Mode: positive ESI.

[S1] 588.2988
84.082,51 <C5H10N+>|110.071,37|115.050,60 <C4H7N2O2+>|127.084,29|129.103,41 <C6H13N2O+>|155.117,56|173.129,50 <C8H17N2O2+>|174.088,57 <C6H12N3O3+>|185.056,76|187.107,586 <C8H15N2O3+>|188.111,91|198.086,141|202.082,723 <C7H12N3O4+>|203.086,52|216.094,49|240.098,90|241.093,52|242.074,43|257.123,104|259.101,130|267.109,59 <C11H15N4O4+>|268.092,138 <C11H14N3O5+>|269.100,32|275.135,71 <C10H19N4O5+>|285.120,1000|286.119,197 <C15H16N3O3+>|287.125,54|303.129,567|304.130,86|312.164,34|339.170,48|356.193,106|357.178,39|384.185,247|385.188,40|402.199,92 <C16H28N5O7+>
Result: C24H42N7O10+; most likely C24H41N7O10 as [M+H]+. No structure assigned. Likely class: Carboxylic acids and derivatives. (p = 0.95). RT 131 s.

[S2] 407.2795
83.049,101|109.100,94 <C8H13+>|119.086,167 <C9H11+>|133.100,98|143.086,145 <C11H11+>|145.101,300 <C11H13+>|147.117,253 <C11H15+>|157.099,129|159.116,132 <C12H15+>|171.116,190 <C13H15+>|173.132,122 <C13H17+>|185.132,217 <C14H17+>|186.135,102|191.106,98 <C12H15O2+>|197.133,249 <C15H17+>|199.149,212 <C15H19+>|211.148,160 <C16H19+>|213.163,319 <C16H21+>|225.165,223|231.141,100|231.176,98|243.138,606|244.142,227|245.152,181|257.154,100|279.211,91|291.211,105|297.188,132|307.242,574 <C23H31+>|308.243,251|317.228,93 <C24H29+ loss of H10O5>|325.250,143|335.236,316 <C24H31O+ loss of H8O4>|353.247,1000 <C24H33O2+ loss of 3 H2O>|354.249,204|371.255,87
Result: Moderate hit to 3-alpha-7-beta-12-keto, CC(CCC(=O)O)C1CCC2C3C(O)CC4CC(O)CCC4(C)C3CC(=O)C12C; C24H38O5 as [M+H]+. The formula is firmer than the structure. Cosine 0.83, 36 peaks. RT 268 s.

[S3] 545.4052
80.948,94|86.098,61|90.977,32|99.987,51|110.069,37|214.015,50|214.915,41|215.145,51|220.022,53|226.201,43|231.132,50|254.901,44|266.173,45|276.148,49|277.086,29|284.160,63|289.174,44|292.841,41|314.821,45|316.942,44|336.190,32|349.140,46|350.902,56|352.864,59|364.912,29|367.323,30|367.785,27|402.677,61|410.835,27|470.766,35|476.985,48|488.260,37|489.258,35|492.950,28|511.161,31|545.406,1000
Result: Unknown. RT 316 s.

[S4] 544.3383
87.102,78|95.088,119|104.107,250 <C5H14NO+>|149.084,86|158.967,123|184.073,1000 <C5H15NO4P+>|195.079,106 <C7H16O4P+>|212.949,119|218.086,82|243.065,110 <C14H11O4+>|259.120,71|262.912,58|274.908,67|321.130,50|324.161,62|337.140,62 <C14H26O7P+>|338.914,91|342.845,65|355.083,60|420.985,78|431.240,110|437.276,205|440.270,45|452.843,88|471.244,60|479.259,82|483.242,194|496.230,73|499.227,114|516.262,106|517.240,75|517.275,95
Result: LPC 20:4, C28H50NO7P, [M+H]+; lysophosphatidylcholine by its class-specific fragments. RT 364 s.

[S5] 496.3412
80.947,21|86.098,260|90.976,114|98.103,23|104.107,384 <C5H14NO+>|124.999,73|128.951,21|136.999,21|158.965,35|163.007,23|164.925,29|174.952,26|184.073,1000 <C5H15NO4P+>|185.077,68|221.229,21|258.111,55 <C8H21NO6P+>|313.268,36|350.895,27|427.303,21|437.196,24|453.232,38|496.345,130 <precursor>
Result: Level 3: LPC 16:0 | C24H50NO7P | [M+H]+. RT 373 s.

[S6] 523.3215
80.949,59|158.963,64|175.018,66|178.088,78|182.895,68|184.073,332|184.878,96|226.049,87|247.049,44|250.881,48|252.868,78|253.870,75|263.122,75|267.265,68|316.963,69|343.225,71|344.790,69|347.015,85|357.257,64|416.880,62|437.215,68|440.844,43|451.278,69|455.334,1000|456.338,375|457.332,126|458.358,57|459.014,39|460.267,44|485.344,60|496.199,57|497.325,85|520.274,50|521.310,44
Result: Not annotated. RT 402 s.

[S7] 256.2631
79.053,59|81.072,57|88.077,66|100.076,98 <C5H10NO+>|102.092,298 <C5H12NO+>|116.107,56 <C6H14NO+>|122.075,48|172.167,35|190.154,52|229.133,46|256.264,1000 <precursor>
Result: C16H34NO+; most likely C16H33NO as [M+H]+. No structure assigned. (p = 0.97). RT 415 s.
Structure candidates for C16H33NO [M+H]+, most likely first: Palmitamide, CCCCCCCCCCCCCCCC(N)=O: 0.30 | none of these: 0.70

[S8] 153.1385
82.066,19 <C5H8N+ loss of C4H9N>|96.081,132 <C6H10N+ loss of C3H7N>|97.084,18|98.085,40|111.091,41 <C6H11N2+ loss of C3H6>|121.085,16|125.102,17|133.078,24|138.085,16|153.138,1000 <precursor>
Result: Composition C9H17N2+; not identified further. Likely class: Azepanes. (p = 1.00). RT 416 s.

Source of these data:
Acquired on: maXis
Sample: method: polar C18 reverse phase, positive ESI, maXis Q-ToF; run type: medium control; time: 72 h anaerobic incubation; extract: methanol
Title: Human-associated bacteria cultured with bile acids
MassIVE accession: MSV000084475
